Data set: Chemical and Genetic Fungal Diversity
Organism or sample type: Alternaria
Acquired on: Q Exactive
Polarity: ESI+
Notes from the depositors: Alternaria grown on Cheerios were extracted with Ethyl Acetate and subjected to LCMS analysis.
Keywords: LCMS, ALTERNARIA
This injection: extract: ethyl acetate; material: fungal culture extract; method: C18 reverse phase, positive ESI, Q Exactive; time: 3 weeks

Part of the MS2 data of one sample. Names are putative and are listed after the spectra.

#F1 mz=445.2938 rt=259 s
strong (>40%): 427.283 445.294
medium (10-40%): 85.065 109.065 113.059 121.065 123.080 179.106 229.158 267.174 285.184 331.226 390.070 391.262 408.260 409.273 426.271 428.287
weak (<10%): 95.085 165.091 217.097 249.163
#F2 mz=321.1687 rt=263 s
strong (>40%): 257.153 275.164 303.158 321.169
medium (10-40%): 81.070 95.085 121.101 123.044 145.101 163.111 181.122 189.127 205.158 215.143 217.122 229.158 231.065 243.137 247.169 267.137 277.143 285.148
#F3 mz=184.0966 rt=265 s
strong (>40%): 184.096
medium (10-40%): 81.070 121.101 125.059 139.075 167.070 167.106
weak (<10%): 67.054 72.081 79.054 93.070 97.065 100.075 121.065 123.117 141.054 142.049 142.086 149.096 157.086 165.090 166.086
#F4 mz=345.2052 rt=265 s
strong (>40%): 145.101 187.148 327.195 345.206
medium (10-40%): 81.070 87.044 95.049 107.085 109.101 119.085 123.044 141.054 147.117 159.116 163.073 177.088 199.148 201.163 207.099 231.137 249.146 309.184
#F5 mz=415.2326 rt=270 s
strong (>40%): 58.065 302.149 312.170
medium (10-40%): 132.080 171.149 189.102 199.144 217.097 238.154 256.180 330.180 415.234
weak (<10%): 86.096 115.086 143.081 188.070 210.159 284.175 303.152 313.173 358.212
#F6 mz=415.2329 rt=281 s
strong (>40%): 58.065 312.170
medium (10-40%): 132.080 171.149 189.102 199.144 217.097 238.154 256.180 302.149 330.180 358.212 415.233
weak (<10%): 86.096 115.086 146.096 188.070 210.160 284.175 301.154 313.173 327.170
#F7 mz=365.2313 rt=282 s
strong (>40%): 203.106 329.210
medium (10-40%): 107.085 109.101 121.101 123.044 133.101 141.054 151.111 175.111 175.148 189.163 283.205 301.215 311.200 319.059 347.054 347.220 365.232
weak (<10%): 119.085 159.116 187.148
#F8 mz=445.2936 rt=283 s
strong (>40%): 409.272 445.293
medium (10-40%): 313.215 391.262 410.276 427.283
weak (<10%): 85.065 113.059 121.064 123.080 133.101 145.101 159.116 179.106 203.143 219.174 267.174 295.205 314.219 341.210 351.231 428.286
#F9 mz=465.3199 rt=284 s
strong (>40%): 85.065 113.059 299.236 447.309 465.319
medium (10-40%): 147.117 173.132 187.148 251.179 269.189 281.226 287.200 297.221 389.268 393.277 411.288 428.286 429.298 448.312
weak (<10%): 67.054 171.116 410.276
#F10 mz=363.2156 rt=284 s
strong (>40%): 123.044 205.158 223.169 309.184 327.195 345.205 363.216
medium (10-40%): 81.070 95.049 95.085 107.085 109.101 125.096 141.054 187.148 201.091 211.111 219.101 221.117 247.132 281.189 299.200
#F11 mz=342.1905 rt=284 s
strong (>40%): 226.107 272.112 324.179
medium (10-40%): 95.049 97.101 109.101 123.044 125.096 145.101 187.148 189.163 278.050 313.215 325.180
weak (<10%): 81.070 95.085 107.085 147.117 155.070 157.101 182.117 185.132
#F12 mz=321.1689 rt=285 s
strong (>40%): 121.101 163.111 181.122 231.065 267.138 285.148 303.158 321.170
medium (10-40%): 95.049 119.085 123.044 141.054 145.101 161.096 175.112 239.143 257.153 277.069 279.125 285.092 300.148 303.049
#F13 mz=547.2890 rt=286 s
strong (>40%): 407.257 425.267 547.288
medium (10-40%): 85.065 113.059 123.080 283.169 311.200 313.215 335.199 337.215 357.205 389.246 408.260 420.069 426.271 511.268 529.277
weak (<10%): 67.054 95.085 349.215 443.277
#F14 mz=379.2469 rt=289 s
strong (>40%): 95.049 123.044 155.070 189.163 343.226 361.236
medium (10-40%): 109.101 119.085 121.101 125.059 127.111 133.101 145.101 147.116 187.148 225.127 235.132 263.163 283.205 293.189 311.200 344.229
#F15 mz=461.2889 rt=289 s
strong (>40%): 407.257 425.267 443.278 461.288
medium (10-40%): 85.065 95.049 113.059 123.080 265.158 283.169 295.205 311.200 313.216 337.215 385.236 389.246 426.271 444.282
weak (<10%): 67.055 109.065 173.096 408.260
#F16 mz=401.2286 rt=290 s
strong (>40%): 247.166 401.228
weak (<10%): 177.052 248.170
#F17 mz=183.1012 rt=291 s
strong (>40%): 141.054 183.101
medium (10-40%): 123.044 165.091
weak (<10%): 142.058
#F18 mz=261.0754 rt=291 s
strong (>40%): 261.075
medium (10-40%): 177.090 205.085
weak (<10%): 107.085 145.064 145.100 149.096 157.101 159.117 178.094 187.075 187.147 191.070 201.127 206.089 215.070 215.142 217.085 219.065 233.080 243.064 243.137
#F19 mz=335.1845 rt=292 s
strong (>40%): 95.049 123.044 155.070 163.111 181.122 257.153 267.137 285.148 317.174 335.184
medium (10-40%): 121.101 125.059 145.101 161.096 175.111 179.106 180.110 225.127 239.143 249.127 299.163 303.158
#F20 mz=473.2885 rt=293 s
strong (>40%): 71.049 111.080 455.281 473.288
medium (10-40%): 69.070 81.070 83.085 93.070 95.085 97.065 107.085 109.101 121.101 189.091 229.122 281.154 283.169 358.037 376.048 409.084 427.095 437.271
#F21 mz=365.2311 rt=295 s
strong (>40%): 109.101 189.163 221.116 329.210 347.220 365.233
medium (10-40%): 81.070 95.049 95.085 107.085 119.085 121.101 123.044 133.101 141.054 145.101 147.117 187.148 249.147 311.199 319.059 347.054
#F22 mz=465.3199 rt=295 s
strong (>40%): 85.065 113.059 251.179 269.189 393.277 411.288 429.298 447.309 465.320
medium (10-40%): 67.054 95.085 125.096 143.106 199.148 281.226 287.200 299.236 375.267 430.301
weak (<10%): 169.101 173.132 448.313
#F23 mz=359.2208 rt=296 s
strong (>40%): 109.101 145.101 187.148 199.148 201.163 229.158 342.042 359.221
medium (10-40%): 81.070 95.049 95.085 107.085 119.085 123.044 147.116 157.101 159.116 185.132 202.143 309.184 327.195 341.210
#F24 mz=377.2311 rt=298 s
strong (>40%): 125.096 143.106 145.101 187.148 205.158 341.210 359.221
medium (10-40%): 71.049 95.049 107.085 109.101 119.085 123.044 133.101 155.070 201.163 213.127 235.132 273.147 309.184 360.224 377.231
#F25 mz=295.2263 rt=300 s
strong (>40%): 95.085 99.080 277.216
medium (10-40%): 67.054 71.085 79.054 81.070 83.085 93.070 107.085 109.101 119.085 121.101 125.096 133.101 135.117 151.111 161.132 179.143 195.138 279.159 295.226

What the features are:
F1 (445.2938): C27H41O5+; most likely C27H40O5 as [M+H]+. No structure assigned. Class: Steroids and steroid derivatives.
Fragment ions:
  m/z 445.294 precursor
  m/z 427.283 C27H39O4+ (H2O lost)
  m/z 409.273 C27H37O3+ (2 H2O lost)
  m/z 391.262 C27H35O2+ (3 H2O lost)
  m/z 331.226 C21H31O3+
  m/z 285.184 C19H25O2+
  m/z 267.174 C19H23O+
  m/z 229.158 C16H21O+
  m/z 179.106 C11H15O2+
  m/z 165.091 C10H13O2+
  m/z 123.080 C8H11O+
  m/z 121.065 C8H9O+
  m/z 113.059 C6H9O2+
  m/z 109.065 C7H9O+
  m/z 95.085 C7H11+
  m/z 85.065 C5H9O+
F2 (321.1687): C18H25O5+; most likely C18H24O5 as [M+H]+. No structure assigned.
Fragment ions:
  m/z 321.169 precursor
  m/z 303.158 C18H23O4+ (H2O lost)
  m/z 285.148 C18H21O3+ (2 H2O lost)
  m/z 277.143 C16H21O4+ (C2H4O lost)
  m/z 275.164 C17H23O3+ (CH2O2 lost)
  m/z 267.137 C18H19O2+ (3 H2O lost)
  m/z 257.153 C17H21O2+ (CH2O2 + H2O lost)
  m/z 247.169 C16H23O2+ (C2H2O3 lost)
  m/z 243.137 C16H19O2+ (C2H6O3 lost)
  m/z 229.158 C16H21O+ (C2H4O4 lost)
  m/z 217.122 C14H17O2+
  m/z 215.143 C15H19O+
  m/z 205.158 C14H21O+
  m/z 189.127 C13H17O+
  m/z 181.122 C11H17O2+
  m/z 163.111 C11H15O+
  m/z 145.101 C11H13+
  m/z 123.044 C7H7O2+
  m/z 95.085 C7H11+
  m/z 81.070 C6H9+
F3 (184.0966): C9H14NO3+; most likely C9H13NO3 as [M+H]+. No structure assigned.
Structure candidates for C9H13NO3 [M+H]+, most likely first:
  3-Aipta, CC(=O)C1=C(O)C(C(C)C)NC1=O (0.10)
  not listed (0.90)
Fragment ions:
  m/z 184.096 precursor
  m/z 167.070 C9H11O3+ (NH3 lost)
  m/z 166.086 C9H12NO2+ (H2O lost)
  m/z 157.086 C8H13O3+ (HCN lost)
  m/z 142.086 C7H12NO2+ (C2H2O lost)
  m/z 142.049 C6H8NO3+ (C3H6 lost)
  m/z 141.054 C7H9O3+ (C2H5N lost)
  m/z 139.075 C8H11O2+ (CH3NO lost)
  m/z 125.059 C7H9O2+ (C2H5NO lost)
  m/z 121.065 C8H9O+ (CH5NO2 lost)
  m/z 100.075 C5H10NO+ (C4H4O2 lost)
  m/z 97.065 C6H9O+ (C3H5NO2 lost)
  m/z 93.070 C7H9+ (C2H5NO3 lost)
  m/z 81.070 C6H9+
  m/z 79.054 C6H7+
  m/z 72.081 C4H10N+
  m/z 67.054 C5H7+
F4 (345.2052): Ion formula C21H29O4+; adduct and structure open.
Fragment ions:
  m/z 345.206 precursor
  m/z 327.195 C21H27O3+ (H2O lost)
  m/z 309.184 C21H25O2+ (2 H2O lost)
  m/z 231.137 C15H19O2+
  m/z 201.163 C15H21+
  m/z 199.148 C15H19+
  m/z 187.148 C14H19+
  m/z 159.116 C12H15+
  m/z 147.117 C11H15+
  m/z 145.101 C11H13+
  m/z 141.054 C7H9O3+
  m/z 123.044 C7H7O2+
  m/z 119.085 C9H11+
  m/z 109.101 C8H13+
  m/z 107.085 C8H11+
  m/z 95.049 C6H7O+
  m/z 87.044 C4H7O2+
  m/z 81.070 C6H9+
F5 (415.2326): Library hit: Tentoxin; C22H30N4O4; [M+H]+; CC(C)CC1NC(=O)C(C)N(C)C(=O)CNC(=O)C(=Cc2ccccc2)N(C)C1=O. Stereochemistry is not determined. Class: Organic acids and derivatives / Carboxylic acids and derivatives.
Fragment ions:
  m/z 415.234 precursor
  m/z 358.212 C20H28N3O3+ (C2H3NO lost)
  m/z 330.180 C18H24N3O3+ (C4H7NO lost)
  m/z 312.170 C18H22N3O2+
  m/z 302.149 C16H20N3O3+
  m/z 284.175 C17H22N3O+
  m/z 256.180 C16H22N3+
  m/z 238.154 C12H20N3O2+
  m/z 217.097 C12H13N2O2+
  m/z 210.159 C11H20N3O+
  m/z 199.144 C10H19N2O2+
  m/z 189.102 C11H13N2O+
  m/z 188.070 C11H10NO2+
  m/z 171.149 C9H19N2O+
  m/z 143.081 C6H11N2O2+
  m/z 132.080 C9H10N+
  m/z 115.086 C5H11N2O+
  m/z 86.096 C5H12N+
  m/z 58.065 C3H8N+
F6 (415.2329): Level 2: Tentoxin | C22H30N4O4 | [M+H]+ | CC(C)CC1NC(=O)C(C)N(C)C(=O)CNC(=O)C(=Cc2ccccc2)N(C)C1=O Regioisomers cannot be ruled out by MS2. Compound class: Carboxylic acids and derivatives.
Fragment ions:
  m/z 415.233 precursor
  m/z 358.212 C20H28N3O3+ (C2H3NO lost)
  m/z 330.180 C18H24N3O3+ (C4H7NO lost)
  m/z 327.170 C19H23N2O3+ (C3H8N2O lost)
  m/z 312.170 C18H22N3O2+
  m/z 302.149 C16H20N3O3+
  m/z 301.154 C17H21N2O3+
  m/z 284.175 C17H22N3O+
  m/z 256.180 C16H22N3+
  m/z 238.154 C12H20N3O2+
  m/z 217.097 C12H13N2O2+
  m/z 210.160 C11H20N3O+
  m/z 199.144 C10H19N2O2+
  m/z 189.102 C11H13N2O+
  m/z 188.070 C11H10NO2+
  m/z 171.149 C9H19N2O+
  m/z 146.096 C10H12N+
  m/z 132.080 C9H10N+
  m/z 115.086 C5H11N2O+
  m/z 86.096 C5H12N+
  m/z 58.065 C3H8N+
F7 (365.2313): C21H33O5+; most likely C21H32O5 as [M+H]+. No structure assigned.
Fragment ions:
  m/z 365.232 precursor
  m/z 347.220 C21H31O4+ (H2O lost)
  m/z 329.210 C21H29O3+ (2 H2O lost)
  m/z 311.200 C21H27O2+ (3 H2O lost)
  m/z 301.215 C20H29O2+ (CH2O2 + H2O lost)
  m/z 283.205 C20H27O+ (CH6O4 lost)
  m/z 203.106 C13H15O2+
  m/z 189.163 C14H21+
  m/z 187.148 C14H19+
  m/z 175.148 C13H19+
  m/z 175.111 C12H15O+
  m/z 159.116 C12H15+
  m/z 151.111 C10H15O+
  m/z 141.054 C7H9O3+
  m/z 133.101 C10H13+
  m/z 123.044 C7H7O2+
  m/z 119.085 C9H11+
  m/z 109.101 C8H13+
  m/z 107.085 C8H11+
F8 (445.2936): Ion formula C27H41O5+; adduct and structure open.
Fragment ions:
  m/z 445.293 precursor
  m/z 427.283 C27H39O4+ (H2O lost)
  m/z 409.272 C27H37O3+ (2 H2O lost)
  m/z 391.262 C27H35O2+ (3 H2O lost)
  m/z 341.210 C22H29O3+
  m/z 313.215 C21H29O2+
  m/z 295.205 C21H27O+
  m/z 267.174 C19H23O+
  m/z 219.174 C15H23O+
  m/z 123.080 C8H11O+
  m/z 121.064 C8H9O+
F9 (465.3199): Ion formula C27H45O6+; adduct and structure open. Class: Steroids and steroid derivatives.
Fragment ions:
  m/z 465.319 precursor
  m/z 447.309 C27H43O5+ (H2O lost)
  m/z 429.298 C27H41O4+ (2 H2O lost)
  m/z 411.288 C27H39O3+ (3 H2O lost)
  m/z 393.277 C27H37O2+ (H8O4 lost)
  m/z 389.268 C24H37O4+ (C3H8O2 lost)
  m/z 299.236 C21H31O+
  m/z 287.200 C19H27O2+
  m/z 251.179 C19H23+
  m/z 187.148 C14H19+
  m/z 173.132 C13H17+
  m/z 171.116 C13H15+
  m/z 147.117 C11H15+
  m/z 113.059 C6H9O2+
  m/z 85.065 C5H9O+
  m/z 67.054 C5H7+
F10 (363.2156): C21H31O5+; most likely C21H30O5 as [M+H]+. No structure assigned. Class: Prenol lipids.
Structure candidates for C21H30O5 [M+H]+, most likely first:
  Tricycloalternarene K, CC(CCCC(C)C1=CCC2(C)OC3=C(CC12)C(=O)CCC3O)C(=O)O (0.08)
  CC(CCCC(C)C1=CCC2(C)OC3=C(CC12)C(=O)C(O)CC3)C(=O)O (0.04)
  CC(C=O)=CCCC(C)C1=CCC(C)(O)C1CC1=C(O)CCC(O)C1=O (0.03)
  not listed (0.85)
Fragment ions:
  m/z 363.216 precursor
  m/z 345.205 C21H29O4+ (H2O lost)
  m/z 327.195 C21H27O3+ (2 H2O lost)
  m/z 309.184 C21H25O2+ (3 H2O lost)
  m/z 299.200 C20H27O2+ (CH2O2 + H2O lost)
  m/z 281.189 C20H25O+ (CH6O4 lost)
  m/z 247.132 C15H19O3+
  m/z 223.169 C14H23O2+
  m/z 221.117 C13H17O3+
  m/z 219.101 C13H15O3+
  m/z 205.158 C14H21O+
  m/z 201.091 C13H13O2+
  m/z 187.148 C14H19+
  m/z 141.054 C7H9O3+
  m/z 125.096 C8H13O+
  m/z 123.044 C7H7O2+
  m/z 109.101 C8H13+
  m/z 107.085 C8H11+
  m/z 95.085 C7H11+
  m/z 95.049 C6H7O+
  m/z 81.070 C6H9+
F11 (342.1905): Ion formula C17H28NO6+; adduct and structure open.
Fragment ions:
  m/z 324.179 C17H26NO5+ (H2O lost)
  m/z 272.112 C12H18NO6+ (C5H10 lost)
  m/z 226.107 C11H16NO4+
  m/z 189.163 C14H21+
  m/z 187.148 C14H19+
  m/z 185.132 C14H17+
  m/z 182.117 C10H16NO2+
  m/z 157.101 C12H13+
  m/z 155.070 C8H11O3+
  m/z 147.117 C11H15+
  m/z 145.101 C11H13+
  m/z 125.096 C8H13O+
  m/z 123.044 C7H7O2+
  m/z 109.101 C8H13+
  m/z 107.085 C8H11+
  m/z 97.101 C7H13+
  m/z 95.085 C7H11+
  m/z 95.049 C6H7O+
  m/z 81.070 C6H9+
F12 (321.1689): C18H25O5+; most likely C18H24O5 as [M+H]+. No structure assigned.
Structure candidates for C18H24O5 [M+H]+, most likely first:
  CC12CCC3C(CCC4(O)C(O)C(=O)C=CC34O)C1CCC2=O (0.04)
  Tricycloalternarene L, CC(CCC(=O)O)C1=CCC2(C)OC3=C(CC12)C(=O)CCC3O (0.03)
  Tricycloalternarene a, CC(CCC(=O)O)C1=CCC2(C)OC3=C(CC12)C(=O)C(O)CC3 (0.03)
  not listed (0.90)
Fragment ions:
  m/z 321.170 precursor
  m/z 303.158 C18H23O4+ (H2O lost)
  m/z 285.148 C18H21O3+ (2 H2O lost)
  m/z 267.138 C18H19O2+ (3 H2O lost)
  m/z 257.153 C17H21O2+ (CH2O2 + H2O lost)
  m/z 239.143 C17H19O+ (CH6O4 lost)
  m/z 181.122 C11H17O2+
  m/z 175.112 C12H15O+
  m/z 163.111 C11H15O+
  m/z 161.096 C11H13O+
  m/z 145.101 C11H13+
  m/z 141.054 C7H9O3+
  m/z 123.044 C7H7O2+
  m/z 119.085 C9H11+
  m/z 95.049 C6H7O+
F13 (547.2890): Tentative composition C30H43O9+.
Fragment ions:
  m/z 547.288 precursor
  m/z 529.277 C30H41O8+ (H2O lost)
  m/z 511.268 C30H39O7+ (2 H2O lost)
  m/z 443.277 C27H39O5+
  m/z 425.267 C27H37O4+
  m/z 407.257 C27H35O3+
  m/z 389.246 C27H33O2+
  m/z 357.205 C22H29O4+
  m/z 349.215 C24H29O2+
  m/z 337.215 C23H29O2+
  m/z 335.199 C23H27O2+
  m/z 313.215 C21H29O2+
  m/z 311.200 C21H27O2+
  m/z 283.169 C19H23O2+
  m/z 123.080 C8H11O+
  m/z 113.059 C6H9O2+
  m/z 95.085 C7H11+
  m/z 85.065 C5H9O+
  m/z 67.054 C5H7+
F14 (379.2469): Ion formula C22H35O5+; adduct and structure open. Class: Prenol lipids.
Fragment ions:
  m/z 361.236 C22H33O4+ (H2O lost)
  m/z 343.226 C22H31O3+ (2 H2O lost)
  m/z 311.200 C21H27O2+ (CH8O3 lost)
  m/z 293.189 C21H25O+ (CH10O4 lost)
  m/z 283.205 C20H27O+ (C2H8O4 lost)
  m/z 263.163 C16H23O3+
  m/z 235.132 C14H19O3+
  m/z 189.163 C14H21+
  m/z 187.148 C14H19+
  m/z 155.070 C8H11O3+
  m/z 147.116 C11H15+
  m/z 145.101 C11H13+
  m/z 133.101 C10H13+
  m/z 127.111 C8H15O+
  m/z 125.059 C7H9O2+
  m/z 123.044 C7H7O2+
  m/z 119.085 C9H11+
  m/z 109.101 C8H13+
  m/z 95.049 C6H7O+
F15 (461.2889): Ion formula C27H41O6+; adduct and structure open.
Fragment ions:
  m/z 461.288 precursor
  m/z 443.278 C27H39O5+ (H2O lost)
  m/z 425.267 C27H37O4+ (2 H2O lost)
  m/z 407.257 C27H35O3+ (3 H2O lost)
  m/z 389.246 C27H33O2+ (H8O4 lost)
  m/z 385.236 C24H33O4+ (C3H8O2 lost)
  m/z 313.216 C21H29O2+
  m/z 311.200 C21H27O2+
  m/z 295.205 C21H27O+
  m/z 283.169 C19H23O2+
  m/z 173.096 C12H13O+
  m/z 123.080 C8H11O+
  m/z 113.059 C6H9O2+
  m/z 109.065 C7H9O+
  m/z 95.049 C6H7O+
  m/z 85.065 C5H9O+
  m/z 67.055 C5H7+
F16 (401.2286): C22H34NaO5+; most likely C22H34O5 as [M+Na]+. No structure assigned. Class: Prenol lipids.
Structure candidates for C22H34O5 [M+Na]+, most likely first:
  Tricycloalternarene 7b, COC1CCC2=C(CC3C(C(C)CCC(O)C(C)(C)O)=CCC3(C)O2)C1=O (0.09)
  Tricycloalternarene 7a, COC1CCC(=O)C2=C1OC1(C)CC=C(C(C)CCC(O)C(C)(C)O)C1C2 (0.07)
  not listed (0.84)
Fragment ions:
  m/z 401.228 precursor
  m/z 247.166 C14H24NaO2+
  m/z 177.052 C8H10NaO3+
F17 (183.1012): C10H15O3+; most likely C10H14O3 as [M+H]+. No structure assigned.
Structure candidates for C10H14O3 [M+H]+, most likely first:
  CC1CCC2=C(CC(O)CC2=O)O1 (in silico) (0.06)
  CC1CCC2=C(O1)C(O)CCC2=O (in silico) (0.06)
  CC(C)C1CC2=C(OCCO2)C1=O (0.03)
  Phomopone A, CC1CCC2=C(CCC(O)C2=O)O1 (0.03)
  CC1CC(O)C2=C(CCCC2=O)O1 (in silico) (0.03)
  not listed (0.79)
Fragment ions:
  m/z 183.101 precursor
  m/z 165.091 C10H13O2+ (H2O lost)
  m/z 141.054 C7H9O3+ (C3H6 lost)
  m/z 123.044 C7H7O2+ (C3H8O lost)
F18 (261.0754): C14H13O5+; most likely C14H12O5 as [M+H]+. No structure assigned.
Structure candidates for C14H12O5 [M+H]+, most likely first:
  COc1cc(O)c2c(=O)oc3c(c2c1)C(=O)CC3C (0.05)
  1-deoxyrubralactone, COc1cc(O)c2c(=O)oc3c(c2c1)C(C)CC3=O (0.05)
  6-hydroxy-2,3,8-trimethyl-4-oxochromene-5,7-dicarbaldehyde, Cc1oc2c(C)c(C=O)c(O)c(C=O)c2c(=O)c1C (0.04)
  not listed (0.86)
Fragment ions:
  m/z 261.075 precursor
  m/z 243.064 C14H11O4+ (H2O lost)
  m/z 233.080 C13H13O4+ (CO lost)
  m/z 219.065 C12H11O4+ (C2H2O lost)
  m/z 217.085 C13H13O3+ (CO2 lost)
  m/z 215.070 C13H11O3+ (CH2O2 lost)
  m/z 205.085 C12H13O3+ (C2O2 lost)
  m/z 191.070 C11H11O3+ (C3H2O2 lost)
  m/z 187.075 C12H11O2+ (C2H2O3 lost)
  m/z 177.090 C11H13O2+ (C3O3 lost)
F19 (335.1845): Ion formula C19H27O5+; adduct and structure open.
Fragment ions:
  m/z 335.184 precursor
  m/z 317.174 C19H25O4+ (H2O lost)
  m/z 303.158 C18H23O4+ (CH4O lost)
  m/z 299.163 C19H23O3+ (2 H2O lost)
  m/z 285.148 C18H21O3+ (CH6O2 lost)
  m/z 267.137 C18H19O2+ (CH8O3 lost)
  m/z 257.153 C17H21O2+ (C2H6O3 lost)
  m/z 249.127 C18H17O+ (CH10O4 lost)
  m/z 239.143 C17H19O+ (C2H8O4 lost)
  m/z 225.127 C16H17O+
  m/z 181.122 C11H17O2+
  m/z 179.106 C11H15O2+
  m/z 175.111 C12H15O+
  m/z 163.111 C11H15O+
  m/z 161.096 C11H13O+
  m/z 155.070 C8H11O3+
  m/z 145.101 C11H13+
  m/z 125.059 C7H9O2+
  m/z 123.044 C7H7O2+
  m/z 95.049 C6H7O+
F20 (473.2885): Ion formula C28H41O6+; adduct and structure open.
Fragment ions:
  m/z 473.288 precursor
  m/z 283.169 C19H23O2+
  m/z 281.154 C19H21O2+
  m/z 229.122 C15H17O2+
  m/z 189.091 C12H13O2+
  m/z 111.080 C7H11O+
  m/z 109.101 C8H13+
  m/z 107.085 C8H11+
  m/z 97.065 C6H9O+
  m/z 95.085 C7H11+
  m/z 93.070 C7H9+
  m/z 83.085 C6H11+
  m/z 81.070 C6H9+
  m/z 71.049 C4H7O+
  m/z 69.070 C5H9+
F21 (365.2311): Ion formula C21H33O5+; adduct and structure open.
Fragment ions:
  m/z 365.233 precursor
  m/z 347.220 C21H31O4+ (H2O lost)
  m/z 329.210 C21H29O3+ (2 H2O lost)
  m/z 311.199 C21H27O2+ (3 H2O lost)
  m/z 249.147 C15H21O3+
  m/z 221.116 C13H17O3+
  m/z 189.163 C14H21+
  m/z 187.148 C14H19+
  m/z 147.117 C11H15+
  m/z 145.101 C11H13+
  m/z 141.054 C7H9O3+
  m/z 133.101 C10H13+
  m/z 123.044 C7H7O2+
  m/z 119.085 C9H11+
  m/z 109.101 C8H13+
  m/z 107.085 C8H11+
  m/z 95.085 C7H11+
  m/z 95.049 C6H7O+
  m/z 81.070 C6H9+
F22 (465.3199): Ion formula C27H45O6+; adduct and structure open.
Fragment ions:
  m/z 465.320 precursor
  m/z 447.309 C27H43O5+ (H2O lost)
  m/z 429.298 C27H41O4+ (2 H2O lost)
  m/z 411.288 C27H39O3+ (3 H2O lost)
  m/z 393.277 C27H37O2+ (H8O4 lost)
  m/z 375.267 C27H35O+ (H10O5 lost)
  m/z 299.236 C21H31O+
  m/z 287.200 C19H27O2+
  m/z 251.179 C19H23+
  m/z 199.148 C15H19+
  m/z 173.132 C13H17+
  m/z 169.101 C13H13+
  m/z 143.106 C8H15O2+
  m/z 125.096 C8H13O+
  m/z 113.059 C6H9O2+
  m/z 95.085 C7H11+
  m/z 85.065 C5H9O+
  m/z 67.054 C5H7+
F23 (359.2208): Ion formula C22H31O4+; adduct and structure open. Class: Prenol lipids.
Fragment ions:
  m/z 359.221 precursor
  m/z 341.210 C22H29O3+ (H2O lost)
  m/z 327.195 C21H27O3+ (CH4O lost)
  m/z 309.184 C21H25O2+ (CH6O2 lost)
  m/z 229.158 C16H21O+
  m/z 201.163 C15H21+
  m/z 199.148 C15H19+
  m/z 187.148 C14H19+
  m/z 185.132 C14H17+
  m/z 159.116 C12H15+
  m/z 157.101 C12H13+
  m/z 147.116 C11H15+
  m/z 145.101 C11H13+
  m/z 123.044 C7H7O2+
  m/z 119.085 C9H11+
  m/z 109.101 C8H13+
  m/z 107.085 C8H11+
  m/z 95.085 C7H11+
  m/z 95.049 C6H7O+
  m/z 81.070 C6H9+
F24 (377.2311): Ion formula C22H33O5+; adduct and structure open. Class: Prenol lipids.
Fragment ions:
  m/z 377.231 precursor
  m/z 359.221 C22H31O4+ (H2O lost)
  m/z 341.210 C22H29O3+ (2 H2O lost)
  m/z 309.184 C21H25O2+ (CH8O3 lost)
  m/z 273.147 C17H21O3+
  m/z 235.132 C14H19O3+
  m/z 213.127 C15H17O+
  m/z 205.158 C14H21O+
  m/z 201.163 C15H21+
  m/z 187.148 C14H19+
  m/z 155.070 C8H11O3+
  m/z 145.101 C11H13+
  m/z 143.106 C8H15O2+
  m/z 133.101 C10H13+
  m/z 125.096 C8H13O+
  m/z 123.044 C7H7O2+
  m/z 119.085 C9H11+
  m/z 109.101 C8H13+
  m/z 107.085 C8H11+
  m/z 95.049 C6H7O+
  m/z 71.049 C4H7O+
F25 (295.2263): Ion formula C18H31O3+; adduct and structure open. Class: Fatty Acyls.
Fragment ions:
  m/z 295.226 precursor
  m/z 277.216 C18H29O2+ (H2O lost)
  m/z 195.138 C12H19O2+
  m/z 179.143 C12H19O+
  m/z 161.132 C12H17+
  m/z 151.111 C10H15O+
  m/z 135.117 C10H15+
  m/z 133.101 C10H13+
  m/z 125.096 C8H13O+
  m/z 119.085 C9H11+
  m/z 109.101 C8H13+
  m/z 107.085 C8H11+
  m/z 99.080 C6H11O+
  m/z 95.085 C7H11+
  m/z 93.070 C7H9+
  m/z 83.085 C6H11+
  m/z 81.070 C6H9+
  m/z 79.054 C6H7+
  m/z 71.085 C5H11+
  m/z 67.054 C5H7+
